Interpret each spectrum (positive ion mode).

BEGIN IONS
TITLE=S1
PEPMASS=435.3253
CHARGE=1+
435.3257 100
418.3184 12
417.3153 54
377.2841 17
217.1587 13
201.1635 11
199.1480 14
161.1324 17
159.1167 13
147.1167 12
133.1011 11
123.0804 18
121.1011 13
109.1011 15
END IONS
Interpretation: Ion formula C30H43O2+; adduct and structure open. Observed at 306 s.
Assigned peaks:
- 109.1011 = C8H13+
- 121.1011 = C9H13+
- 133.1011 = C10H13+
- 147.1167 = C11H15+
- 159.1167 = C12H15+
- 161.1324 = C12H17+
- 199.1480 = C15H19+
- 201.1635 = C15H21+
- 217.1587 = C15H21O+
- 377.2841 = C27H37O+
- 417.3153 = C30H41O+
- 435.3257 = precursor

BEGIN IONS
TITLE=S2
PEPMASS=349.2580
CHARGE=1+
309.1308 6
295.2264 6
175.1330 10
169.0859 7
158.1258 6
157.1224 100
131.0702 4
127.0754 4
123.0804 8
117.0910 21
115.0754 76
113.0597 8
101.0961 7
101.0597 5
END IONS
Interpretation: Ion formula C18H37O6+; adduct and structure open. Observed at 321 s.
Assigned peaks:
- 101.0597 = C5H9O2+
- 101.0961 = C6H13O+
- 113.0597 = C6H9O2+
- 115.0754 = C6H11O2+
- 117.0910 = C6H13O2+
- 127.0754 = C7H11O2+
- 131.0702 = C6H11O3+
- 157.1224 = C9H17O2+
- 169.0859 = C9H13O3+
- 175.1330 = C9H19O3+
- 295.2264 = C18H31O3+

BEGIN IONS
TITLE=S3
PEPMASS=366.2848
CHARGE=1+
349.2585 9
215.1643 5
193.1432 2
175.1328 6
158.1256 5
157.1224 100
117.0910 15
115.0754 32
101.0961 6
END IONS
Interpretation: Ion C18H40NO6+, likely [M+NH4]+ of C18H36O6; structure open. Observed at 324 s.
Assigned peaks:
- 101.0961 = C6H13O+
- 115.0754 = C6H11O2+
- 117.0910 = C6H13O2+
- 157.1224 = C9H17O2+
- 175.1328 = C9H19O3+
- 349.2585 = C18H37O6+
Ranked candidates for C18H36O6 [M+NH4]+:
- 1,5,9,13,17,21-hexaoxacyclotetracosane, C1COCCCOCCCOCCCOCCCOCCCOC1, p=8%
- CC1COC(C)COC(C)COC(C)COC(C)COC(C)CO1, p=8%
- something else, p=84%

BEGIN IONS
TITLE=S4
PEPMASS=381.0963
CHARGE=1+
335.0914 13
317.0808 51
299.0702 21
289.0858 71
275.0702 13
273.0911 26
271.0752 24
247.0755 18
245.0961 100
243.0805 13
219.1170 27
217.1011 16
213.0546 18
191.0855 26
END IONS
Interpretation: Ion C21H17O7+, likely [M+H]+ of C21H16O7; structure open. Observed at 328 s.
Assigned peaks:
- 191.0855 = C15H11+
- 213.0546 = C13H9O3+
- 217.1011 = C17H13+
- 219.1170 = C17H15+
- 243.0805 = C18H11O+
- 245.0961 = C18H13O+
- 247.0755 = C17H11O2+
- 271.0752 = C19H11O2+
- 273.0911 = C19H13O2+
- 275.0702 = C18H11O3+
- 289.0858 = C19H13O3+
- 299.0702 = C20H11O3+
- 317.0808 = C20H13O4+
- 335.0914 = C20H15O5+

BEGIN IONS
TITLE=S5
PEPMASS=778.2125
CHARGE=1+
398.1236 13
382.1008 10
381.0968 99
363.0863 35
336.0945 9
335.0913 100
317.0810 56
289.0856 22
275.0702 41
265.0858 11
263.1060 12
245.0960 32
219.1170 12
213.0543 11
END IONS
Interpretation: Unassigned. Observed at 329 s.

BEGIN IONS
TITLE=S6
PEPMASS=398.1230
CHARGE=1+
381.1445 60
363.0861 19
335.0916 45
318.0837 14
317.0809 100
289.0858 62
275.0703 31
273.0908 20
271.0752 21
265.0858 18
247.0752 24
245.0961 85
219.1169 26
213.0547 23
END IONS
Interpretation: Ion C21H20NO7+, likely [M+NH4]+ of C21H16O7; structure open. Observed at 333 s.
Assigned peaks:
- 213.0547 = C13H9O3+
- 219.1169 = C17H15+
- 245.0961 = C18H13O+
- 247.0752 = C17H11O2+
- 265.0858 = C17H13O3+
- 271.0752 = C19H11O2+
- 273.0908 = C19H13O2+
- 275.0703 = C18H11O3+
- 289.0858 = C19H13O3+
- 317.0809 = C20H13O4+
- 335.0916 = C20H15O5+
- 363.0861 = C21H15O6+

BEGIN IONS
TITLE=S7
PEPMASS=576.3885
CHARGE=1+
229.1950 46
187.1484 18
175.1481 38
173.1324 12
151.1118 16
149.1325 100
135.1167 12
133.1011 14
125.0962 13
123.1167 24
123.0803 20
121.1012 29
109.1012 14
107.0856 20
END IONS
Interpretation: Ion formula C33H54NO7+; adduct and structure open. Observed at 343 s.
Assigned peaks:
- 107.0856 = C8H11+
- 109.1012 = C8H13+
- 121.1012 = C9H13+
- 123.1167 = C9H15+
- 125.0962 = C8H13O+
- 133.1011 = C10H13+
- 135.1167 = C10H15+
- 149.1325 = C11H17+
- 151.1118 = C10H15O+
- 173.1324 = C13H17+
- 175.1481 = C13H19+
- 187.1484 = C14H19+
- 229.1950 = C17H25+

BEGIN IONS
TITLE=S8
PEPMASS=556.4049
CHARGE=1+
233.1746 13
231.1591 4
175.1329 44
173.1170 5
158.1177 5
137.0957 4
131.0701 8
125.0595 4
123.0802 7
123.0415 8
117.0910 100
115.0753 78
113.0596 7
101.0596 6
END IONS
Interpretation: Not annotated. Observed at 343 s.

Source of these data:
Organism: Streptomyces sp.
MS platform: Q Exactive
Study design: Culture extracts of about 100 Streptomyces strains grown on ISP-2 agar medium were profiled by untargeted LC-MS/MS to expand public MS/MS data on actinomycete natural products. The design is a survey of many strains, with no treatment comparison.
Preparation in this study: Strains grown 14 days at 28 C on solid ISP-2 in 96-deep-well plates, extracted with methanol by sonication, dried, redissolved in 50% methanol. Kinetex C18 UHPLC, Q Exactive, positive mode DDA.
Material: culture extract
Medium: ISP-2 agar
Extract: methanol
Time: 14 days
Method: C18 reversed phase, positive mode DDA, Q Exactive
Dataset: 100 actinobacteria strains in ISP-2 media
